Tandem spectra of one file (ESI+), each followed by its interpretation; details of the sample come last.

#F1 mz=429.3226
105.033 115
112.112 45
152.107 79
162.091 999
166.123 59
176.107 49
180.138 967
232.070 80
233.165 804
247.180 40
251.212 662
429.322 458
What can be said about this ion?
Tentative composition C25H41N4O2+. tR 198 s.
Peaks:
  429.322 precursor
  251.212 C15H27N2O+
  247.180 C15H23N2O+
  233.165 C14H21N2O+
  180.138 C11H18NO+
  176.107 C11H14NO+
  166.123 C10H16NO+
  162.091 C10H12NO+
  152.107 C9H14NO+
  112.112 C7H14N+
  105.033 C7H5O+

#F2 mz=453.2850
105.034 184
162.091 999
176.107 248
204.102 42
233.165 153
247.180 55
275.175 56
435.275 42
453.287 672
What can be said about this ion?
Ion C26H37N4O3+, likely [M+H]+ of C26H36N4O3; structure open. tR 201 s.
Possible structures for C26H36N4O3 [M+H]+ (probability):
  O=C(C=Cc1ccc(O)cc1)NCCCNCCCCNCCCNC(=O)c1ccccc1 (in silico): 16%
  not listed: 84%
Peaks:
  453.287 precursor
  435.275 C26H35N4O2+
  275.175 C16H23N2O2+
  247.180 C15H23N2O+
  233.165 C14H21N2O+
  204.102 C12H14NO2+
  176.107 C11H14NO+
  162.091 C10H12NO+
  105.034 C7H5O+

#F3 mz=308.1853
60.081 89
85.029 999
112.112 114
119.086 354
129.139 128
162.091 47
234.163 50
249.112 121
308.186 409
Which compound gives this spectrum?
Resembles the [M]+ spectrum of CAR 4:0 (m/z 232.1543); the precursor differs by +C6H4. That gives C17H26NO4+. Treat the relationship as a lead only. tR 203 s.
Peaks:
  308.186 precursor
  249.112 C14H17O4+
  119.086 C9H11+
  85.029 C4H5O2+
  60.081 C3H10N+

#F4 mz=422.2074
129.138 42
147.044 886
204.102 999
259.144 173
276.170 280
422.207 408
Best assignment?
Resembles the [M+H]+ spectrum of Dicoumaroyl Spermidine (O=C(C=Cc1ccc(O)cc1)NCCCCNCCCNC(=O)C=Cc1ccc(O)cc1, m/z 438.2387); the precursor differs by -CH4. That gives C24H27N3O4 ([M+H]+). The link is tentative. tR 204 s.
Peaks:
  422.207 precursor
  276.170 C15H22N3O2+
  259.144 C15H19N2O2+
  204.102 C12H14NO2+
  147.044 C9H7O2+
  129.138 C7H17N2+

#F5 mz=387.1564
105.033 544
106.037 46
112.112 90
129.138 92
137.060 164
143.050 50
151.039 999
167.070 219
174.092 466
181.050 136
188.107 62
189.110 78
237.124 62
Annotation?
Ion C20H23N2O6+, likely [M+H]+ of C20H22N2O6; structure open. tR 206 s.
Peaks:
  237.124 C12H17N2O3+
  188.107 C12H14NO+
  181.050 C9H9O4+
  174.092 C11H12NO+
  167.070 C9H11O3+
  151.039 C8H7O3+
  143.050 C10H7O+
  137.060 C8H9O2+
  112.112 C7H14N+
  105.033 C7H5O+

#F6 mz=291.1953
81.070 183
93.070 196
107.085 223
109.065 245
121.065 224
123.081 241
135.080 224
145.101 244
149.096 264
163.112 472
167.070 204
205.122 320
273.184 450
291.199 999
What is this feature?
Unassigned. tR 210 s.

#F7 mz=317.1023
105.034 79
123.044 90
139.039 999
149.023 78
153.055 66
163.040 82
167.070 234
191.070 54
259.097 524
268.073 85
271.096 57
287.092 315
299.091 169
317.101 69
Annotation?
Ion C17H17O6+, likely [M+H]+ of C17H16O6; structure open. tR 212 s.
Peaks:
  317.101 precursor
  299.091 C17H15O5+
  287.092 C16H15O5+
  271.096 C16H15O4+
  259.097 C15H15O4+
  191.070 C11H11O3+
  167.070 C9H11O3+
  163.040 C9H7O3+
  153.055 C8H9O3+
  149.023 C8H5O3+
  139.039 C7H7O3+
  123.044 C7H7O2+
  105.034 C7H5O+

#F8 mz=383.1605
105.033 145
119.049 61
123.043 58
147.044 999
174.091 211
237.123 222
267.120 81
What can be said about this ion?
Ion C21H23N2O5+, likely [M+H]+ of C21H22N2O5; structure open. tR 219 s.
Possible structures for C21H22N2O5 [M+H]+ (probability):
  O=C(C=Cc1ccc(O)cc1)NC(CCCNC(=O)c1ccccc1)C(=O)O (in silico): 8%
  O=C(C=Cc1ccc(O)cc1)NCCCC(NC(=O)c1ccccc1)C(=O)O (in silico): 7%
  not listed: 85%
Peaks:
  237.123 C12H17N2O3+
  174.091 C11H12NO+
  147.044 C9H7O2+
  119.049 C8H7O+
  105.033 C7H5O+

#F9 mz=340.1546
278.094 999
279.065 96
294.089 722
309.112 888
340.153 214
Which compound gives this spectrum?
Level 3: C20H21NO4 | [M+H]+ | Nantenine or isomer | COc1cc2c3c(c1OC)-c1cc4c(cc1CC3N(C)CC2)OCO4 Alternative with the same formula: crebanine (COc1ccc2c(c1OC)CC1c3c(cc4c(c3-2)OCO4)CCN1C). (Alkaloids and derivatives / Aporphines). tR 220 s.
Peaks:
  340.153 precursor
  309.112 C19H17O4+
  294.089 C18H14O4+•
  278.094 C18H14O3+•

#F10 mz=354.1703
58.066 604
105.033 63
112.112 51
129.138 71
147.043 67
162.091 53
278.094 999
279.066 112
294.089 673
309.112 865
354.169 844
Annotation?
The ion is C21H24NO4+. tR 221 s.
Peaks:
  354.169 precursor
  309.112 C19H17O4+
  294.089 C18H14O4+•
  278.094 C18H14O3+•
  162.091 C10H12NO+
  147.043 C9H7O2+
  112.112 C7H14N+
  105.033 C7H5O+
  58.066 C3H8N+

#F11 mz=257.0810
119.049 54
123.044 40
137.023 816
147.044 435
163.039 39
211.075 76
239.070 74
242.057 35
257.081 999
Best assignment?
Putatively isoliquiritigenin (C15H12O4, [M+H]+): O=C(C=Cc1ccc(O)cc1)c1ccc(O)cc1O The spectrum does not separate it from Liquiritigenin (O=C1CC(c2ccc(O)cc2)Oc2cc(O)ccc21). Compound class: Phenylpropanoids and polyketides / Linear 1,3-diarylpropanoids. tR 224 s.
Peaks:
  257.081 precursor
  239.070 C15H11O3+
  211.075 C14H11O2+
  163.039 C9H7O3+
  147.044 C9H7O2+
  137.023 C7H5O3+
  123.044 C7H7O2+
  119.049 C8H7O+

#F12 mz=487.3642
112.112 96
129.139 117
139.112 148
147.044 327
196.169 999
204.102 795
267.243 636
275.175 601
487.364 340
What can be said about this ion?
Tentative composition C28H47N4O3+. tR 225 s.
Peaks:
  487.364 precursor
  275.175 C16H23N2O2+
  267.243 C16H31N2O+
  204.102 C12H14NO2+
  196.169 C12H22NO+
  147.044 C9H7O2+
  139.112 C9H15O+
  129.139 C7H17N2+
  112.112 C7H14N+

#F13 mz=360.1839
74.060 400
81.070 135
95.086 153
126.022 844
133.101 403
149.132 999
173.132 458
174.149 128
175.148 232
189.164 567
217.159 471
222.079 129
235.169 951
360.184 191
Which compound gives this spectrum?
Tentative composition C17H30NO5S+. tR 225 s.
Peaks:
  360.184 precursor
  235.169 C15H23O2+
  222.079 C8H16NO4S+
  217.159 C15H21O+
  189.164 C14H21+
  175.148 C13H19+
  174.149 C9H20NO2+
  173.132 C13H17+
  149.132 C11H17+
  133.101 C10H13+
  126.022 C2H8NO3S+
  95.086 C7H11+
  81.070 C6H9+
  74.060 C3H8NO+

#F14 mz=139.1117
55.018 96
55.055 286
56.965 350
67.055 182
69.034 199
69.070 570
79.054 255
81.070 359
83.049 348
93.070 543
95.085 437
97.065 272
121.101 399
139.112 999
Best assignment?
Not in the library, but it fragments like Perillaldehyde (C=C(C)C1CC=C(C=O)CC1) offset by -12.0000 = -C. Ion C9H15O+, neutral C9H14O. The link is tentative. tR 225 s.
Peaks:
  139.112 precursor
  121.101 C9H13+
  97.065 C6H9O+
  95.085 C7H11+
  93.070 C7H9+
  83.049 C5H7O+
  81.070 C6H9+
  79.054 C6H7+
  69.070 C5H9+
  69.034 C4H5O+
  67.055 C5H7+
  55.055 C4H7+
  55.018 C3H3O+

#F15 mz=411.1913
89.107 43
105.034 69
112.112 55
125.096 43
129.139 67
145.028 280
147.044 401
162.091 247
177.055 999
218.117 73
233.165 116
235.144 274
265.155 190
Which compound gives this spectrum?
Ion C23H27N2O5+, likely [M+H]+ of C23H26N2O5; structure open. Likely class: Cinnamic acids and derivatives. tR 227 s.
Possible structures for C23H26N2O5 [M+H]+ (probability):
  COc1cc(C=CC(=O)NCCCCNC(=O)C=Cc2ccc(O)cc2)ccc1O: 52%
  Coumaroyl feruloylputrescine, COc1cc(C=CC(=O)N(CCCCN)C(=O)C=Cc2ccc(O)cc2)ccc1O: 6%
  not listed: 42%
Peaks:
  265.155 C14H21N2O3+
  235.144 C13H19N2O2+
  233.165 C14H21N2O+
  218.117 C13H16NO2+
  177.055 C10H9O3+
  162.091 C10H12NO+
  147.044 C9H7O2+
  145.028 C9H5O2+
  129.139 C7H17N2+
  125.096 C8H13O+
  112.112 C7H14N+
  105.034 C7H5O+
  89.107 C4H13N2+

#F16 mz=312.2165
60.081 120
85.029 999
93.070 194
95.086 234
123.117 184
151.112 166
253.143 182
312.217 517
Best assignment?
acylcarnitine; CAR 10:2; C17H29NO4; [M+H]+. tR 227 s.
Peaks:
  312.217 precursor
  253.143 C14H21O4+
  151.112 C10H15O+
  123.117 C9H15+
  95.086 C7H11+
  93.070 C7H9+
  85.029 C4H5O2+
  60.081 C3H10N+

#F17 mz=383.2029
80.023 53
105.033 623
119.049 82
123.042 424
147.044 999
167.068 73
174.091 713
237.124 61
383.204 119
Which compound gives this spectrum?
Unassigned. tR 228 s.

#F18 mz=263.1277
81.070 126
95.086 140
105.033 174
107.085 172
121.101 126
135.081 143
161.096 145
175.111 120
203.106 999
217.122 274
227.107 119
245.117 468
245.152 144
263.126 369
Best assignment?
The ion is C15H19O4+. tR 231 s.
Peaks:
  263.126 precursor
  245.117 C15H17O3+
  227.107 C15H15O2+
  217.122 C14H17O2+
  203.106 C13H15O2+
  175.111 C12H15O+
  161.096 C11H13O+
  135.081 C9H11O+
  121.101 C9H13+
  107.085 C8H11+
  105.033 C7H5O+
  95.086 C7H11+
  81.070 C6H9+

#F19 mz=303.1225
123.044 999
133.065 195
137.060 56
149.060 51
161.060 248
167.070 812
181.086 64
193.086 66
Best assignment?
Ion C17H19O5+, likely [M+H]+ of C17H18O5; structure open. Likely class: Isoflavonoids. tR 232 s.
Possible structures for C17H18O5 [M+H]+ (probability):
  COc1ccc(C2COc3cc(O)ccc3C2)c(OC)c1O: 35%
  3-(2-Hydroxy-3,4-dimethoxyphenyl)-7-chromanol, COc1ccc(C2COc3cc(O)ccc3C2)c(O)c1OC: 14%
  Sphaerosin, COc1c(O)ccc(C2COc3cc(O)ccc3C2)c1OC: 7%
  COc1cc(C2COc3cc(O)ccc3C2)cc(O)c1OC: 5%
  COc1cc(OC)c(C2COc3cc(O)ccc3C2)cc1O (in silico): 3%
  not listed: 36%
Peaks:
  193.086 C11H13O3+
  181.086 C10H13O3+
  167.070 C9H11O3+
  161.060 C10H9O2+
  149.060 C9H9O2+
  137.060 C8H9O2+
  133.065 C9H9O+
  123.044 C7H7O2+

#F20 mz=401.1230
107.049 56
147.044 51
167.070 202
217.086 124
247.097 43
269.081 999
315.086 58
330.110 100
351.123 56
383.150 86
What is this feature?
Ion C21H21O8+, likely [M+H]+ of C21H20O8; structure open. tR 233 s.
Peaks:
  330.110 C18H18O6+•
  315.086 C17H15O6+
  269.081 C16H13O4+
  247.097 C14H15O4+
  217.086 C13H13O3+
  167.070 C9H11O3+
  147.044 C9H7O2+
  107.049 C7H7O+

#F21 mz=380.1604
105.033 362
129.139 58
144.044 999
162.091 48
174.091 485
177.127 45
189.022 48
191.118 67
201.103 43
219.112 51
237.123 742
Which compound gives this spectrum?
Ion C21H22N3O4+, likely [M+H]+ of C21H21N3O4; structure open. tR 234 s.
Peaks:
  237.123 C12H17N2O3+
  219.112 C12H15N2O2+
  201.103 C12H13N2O+
  191.118 C11H15N2O+
  177.127 C12H17O+
  174.091 C11H12NO+
  162.091 C10H12NO+
  144.044 C9H6NO+
  105.033 C7H5O+

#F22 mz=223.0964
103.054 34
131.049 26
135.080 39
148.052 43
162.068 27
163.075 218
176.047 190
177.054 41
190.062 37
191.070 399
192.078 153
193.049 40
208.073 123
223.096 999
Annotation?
The ion is C12H15O4+. tR 234 s.
Peaks:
  223.096 precursor
  208.073 C11H12O4+•
  193.049 C10H9O4+
  192.078 C11H12O3+•
  191.070 C11H11O3+
  177.054 C10H9O3+
  176.047 C10H8O3+•
  163.075 C10H11O2+
  148.052 C9H8O2+•
  135.080 C9H11O+
  131.049 C9H7O+
  103.054 C8H7+

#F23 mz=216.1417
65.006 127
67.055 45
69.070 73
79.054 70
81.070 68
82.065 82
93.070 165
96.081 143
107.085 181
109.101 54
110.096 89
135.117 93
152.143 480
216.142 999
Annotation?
Ion C11H22NOS+, likely [M+H]+ of C11H21NOS; structure open. tR 235 s.
Peaks:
  216.142 precursor
  152.143 C10H18N+
  135.117 C10H15+
  110.096 C7H12N+
  109.101 C8H13+
  107.085 C8H11+
  96.081 C6H10N+
  93.070 C7H9+
  82.065 C5H8N+
  81.070 C6H9+
  79.054 C6H7+
  69.070 C5H9+
  67.055 C5H7+
  65.006 CH5OS+

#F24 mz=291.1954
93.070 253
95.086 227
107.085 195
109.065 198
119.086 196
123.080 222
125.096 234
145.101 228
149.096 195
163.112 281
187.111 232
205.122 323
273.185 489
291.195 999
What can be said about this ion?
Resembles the [M+H]+ spectrum of 1,7,7-Trimethyl-1,2,3,3a,5a,6,7,8-Octahydrocyclopenta[c]pentalene-4-Carboxylic Acid (CC1CCC2C(C(=O)O)=CC3CC(C)(C)CC132, m/z 235.1693); the precursor differs by +C3H4O. Ion C18H27O3+, neutral C18H26O3. The scaffold is a hypothesis. tR 239 s.
Peaks:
  291.195 precursor
  273.185 C18H25O2+
  205.122 C13H17O2+
  187.111 C13H15O+
  163.112 C11H15O+
  149.096 C10H13O+
  145.101 C11H13+
  125.096 C8H13O+
  123.080 C8H11O+
  119.086 C9H11+
  107.085 C8H11+
  95.086 C7H11+
  93.070 C7H9+

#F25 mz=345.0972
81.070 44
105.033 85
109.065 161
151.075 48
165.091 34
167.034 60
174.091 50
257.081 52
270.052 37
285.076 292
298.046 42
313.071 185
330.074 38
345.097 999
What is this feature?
Tentative composition C18H17O7+. tR 241 s.
Peaks:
  345.097 precursor
  330.074 C17H14O7+•
  313.071 C17H13O6+
  298.046 C16H10O6+•
  285.076 C16H13O5+
  270.052 C15H10O5+•
  257.081 C15H13O4+
  167.034 C8H7O4+
  165.091 C10H13O2+
  151.075 C9H11O2+
  109.065 C7H9O+
  105.033 C7H5O+
  81.070 C6H9+

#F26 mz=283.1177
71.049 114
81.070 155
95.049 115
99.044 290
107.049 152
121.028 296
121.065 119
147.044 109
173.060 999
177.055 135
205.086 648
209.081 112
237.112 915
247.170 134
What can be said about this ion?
Ion C14H19O6+, likely [M+H]+ of C14H18O6; structure open. tR 242 s.
Possible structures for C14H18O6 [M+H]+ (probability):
  Bis(2-methoxyethyl) phthalate, COCCOC(=O)c1ccccc1C(=O)OCCOC: 15%
  not listed: 85%
Peaks:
  237.112 C13H17O4+
  209.081 C11H13O4+
  205.086 C12H13O3+
  177.055 C10H9O3+
  173.060 C11H9O2+
  147.044 C9H7O2+
  121.065 C8H9O+
  121.028 C7H5O2+
  107.049 C7H7O+
  99.044 C5H7O2+
  95.049 C6H7O+
  81.070 C6H9+
  71.049 C4H7O+

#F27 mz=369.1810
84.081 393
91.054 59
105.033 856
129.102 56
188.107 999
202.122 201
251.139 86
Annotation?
Ion C21H25N2O4+, likely [M+H]+ of C21H24N2O4; structure open. tR 243 s.
Possible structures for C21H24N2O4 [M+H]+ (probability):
  O=C(Cc1ccccc1)NCCCCC(NC(=O)c1ccccc1)C(=O)O (in silico): 13%
  phenacyl 2-amino-6-benzamidohexanoate, NC(CCCCNC(=O)c1ccccc1)C(=O)OCC(=O)c1ccccc1: 6%
  not listed: 81%
Peaks:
  251.139 C13H19N2O3+
  202.122 C13H16NO+
  188.107 C12H14NO+
  129.102 C6H13N2O+
  105.033 C7H5O+
  91.054 C7H7+
  84.081 C5H10N+

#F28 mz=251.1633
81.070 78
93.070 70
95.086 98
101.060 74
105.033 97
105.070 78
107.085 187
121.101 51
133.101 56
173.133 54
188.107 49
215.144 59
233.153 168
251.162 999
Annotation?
Unknown. tR 244 s.

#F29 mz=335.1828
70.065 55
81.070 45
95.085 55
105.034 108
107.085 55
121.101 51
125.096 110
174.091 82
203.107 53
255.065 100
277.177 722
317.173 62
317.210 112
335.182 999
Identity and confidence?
The ion is C17H28NaO5+. This ion alone may not settle the call. tR 246 s.
Peaks:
  335.182 precursor
  317.173 C17H26NaO4+
  277.177 C15H26NaO3+
  125.096 C8H13O+
  121.101 C9H13+
  107.085 C8H11+
  105.034 C7H5O+
  95.085 C7H11+
  81.070 C6H9+

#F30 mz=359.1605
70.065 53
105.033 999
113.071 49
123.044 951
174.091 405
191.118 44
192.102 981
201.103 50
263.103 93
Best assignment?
Ion C19H23N2O5+, likely [M+H]+ of C19H22N2O5; structure open. tR 247 s.
Peaks:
  263.103 C13H15N2O4+
  201.103 C12H13N2O+
  192.102 C11H14NO2+
  191.118 C11H15N2O+
  174.091 C11H12NO+
  123.044 C7H7O2+
  113.071 C5H9N2O+
  105.033 C7H5O+
  70.065 C4H8N+

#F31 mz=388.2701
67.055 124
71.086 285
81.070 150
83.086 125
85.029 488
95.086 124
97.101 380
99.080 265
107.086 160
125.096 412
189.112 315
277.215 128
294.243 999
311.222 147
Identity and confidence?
Level 3: CAR 13:1;O2 | C20H37NO6 | [M+H]+. The places of the oxygens and of any double bond are not determined. tR 254 s.
Peaks:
  311.222 C18H31O4+
  294.243 C18H32NO2+
  277.215 C18H29O2+
  189.112 C9H17O4+
  125.096 C8H13O+
  107.086 C8H11+
  99.080 C6H11O+
  97.101 C7H13+
  95.086 C7H11+
  85.029 C4H5O2+
  83.086 C6H11+
  81.070 C6H9+
  71.086 C5H11+
  67.055 C5H7+

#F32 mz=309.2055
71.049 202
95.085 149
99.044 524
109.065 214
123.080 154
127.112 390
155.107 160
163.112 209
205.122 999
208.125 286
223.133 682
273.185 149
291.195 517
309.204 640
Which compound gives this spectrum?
Unknown. tR 254 s.

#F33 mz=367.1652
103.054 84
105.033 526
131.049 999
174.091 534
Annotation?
Ion C21H23N2O4+, likely [M+H]+ of C21H22N2O4; structure open. tR 258 s.
Possible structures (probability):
  O=C(C=Cc1ccccc1)NCCCC(NC(=O)c1ccccc1)C(=O)O as [M+H]+ (in silico): 14%
  Cinmetacin, COc1ccc2c(c1)c(CC(=O)O)c(C)n2C(=O)C=Cc1ccccc1 as [M+NH4]+: 8%
  O=C(C=Cc1ccccc1)NC(CCCNC(=O)c1ccccc1)C(=O)O as [M+H]+ (in silico): 4%
  not listed: 74%
Peaks:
  174.091 C11H12NO+
  131.049 C9H7O+
  105.033 C7H5O+
  103.054 C8H7+

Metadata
Source given for the study: environmental samples
Instrument: Q Exactive
Sample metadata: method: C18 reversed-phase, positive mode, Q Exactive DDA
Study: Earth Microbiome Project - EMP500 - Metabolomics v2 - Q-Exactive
